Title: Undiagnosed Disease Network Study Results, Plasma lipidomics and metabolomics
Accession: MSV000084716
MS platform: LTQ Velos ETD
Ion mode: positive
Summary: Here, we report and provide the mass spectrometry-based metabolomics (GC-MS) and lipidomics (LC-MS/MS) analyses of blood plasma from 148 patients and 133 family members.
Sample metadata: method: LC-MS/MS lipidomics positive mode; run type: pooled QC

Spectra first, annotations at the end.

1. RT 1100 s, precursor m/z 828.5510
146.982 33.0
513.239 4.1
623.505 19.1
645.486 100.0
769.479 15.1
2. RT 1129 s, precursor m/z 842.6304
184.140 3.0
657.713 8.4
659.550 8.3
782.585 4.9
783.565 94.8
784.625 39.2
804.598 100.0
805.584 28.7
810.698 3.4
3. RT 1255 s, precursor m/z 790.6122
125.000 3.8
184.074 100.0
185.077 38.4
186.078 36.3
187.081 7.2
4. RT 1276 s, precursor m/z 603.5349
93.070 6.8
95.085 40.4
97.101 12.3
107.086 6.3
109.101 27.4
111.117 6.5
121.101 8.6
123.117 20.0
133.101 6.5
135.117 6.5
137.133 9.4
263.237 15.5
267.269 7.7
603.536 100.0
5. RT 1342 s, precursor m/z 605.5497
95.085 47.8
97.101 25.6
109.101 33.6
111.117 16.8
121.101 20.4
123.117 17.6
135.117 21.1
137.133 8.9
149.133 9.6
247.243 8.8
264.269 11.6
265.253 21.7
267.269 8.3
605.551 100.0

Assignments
1 (828.5510): Ion C46H80NNaO8P+, likely [M+Na]+ of C46H80NO8P; structure open. Likely class: Glycerophospholipids.
Peak formulas, by exact mass: 146.982 = C2H5NaO4P+; 513.239 = C27H39NaO6P+; 623.505 = C41H67O4+; 769.479 = C43H71NaO8P+ (loss of C3H9N)
2 (842.6304): Unknown.
3 (790.6122): No annotation.
4 (603.5349): Ion C39H71O4+, likely [M+H-H2O]+ of C39H72O5; structure open. Likely class: Glycerolipids.
Peak formulas, by exact mass: 93.070 = C7H9+; 95.085 = C7H11+; 97.101 = C7H13+; 107.086 = C8H11+; 109.101 = C8H13+; 111.117 = C8H15+; 121.101 = C9H13+; 123.117 = C9H15+; 133.101 = C10H13+; 135.117 = C10H15+; 137.133 = C10H17+; 263.237 = C18H31O+; 267.269 = C18H35O+; 603.536 = C39H71O4+ (precursor)
5 (605.5497): Ion C39H73O4+, likely [M+H-H2O]+ of C39H74O5; structure open. Likely class: Glycerolipids.
Peak formulas, by exact mass: 95.085 = C7H11+; 97.101 = C7H13+; 109.101 = C8H13+; 111.117 = C8H15+; 121.101 = C9H13+; 123.117 = C9H15+; 135.117 = C10H15+; 137.133 = C10H17+; 149.133 = C11H17+; 247.243 = C18H31+; 265.253 = C18H33O+; 267.269 = C18H35O+; 605.551 = C39H73O4+ (precursor)
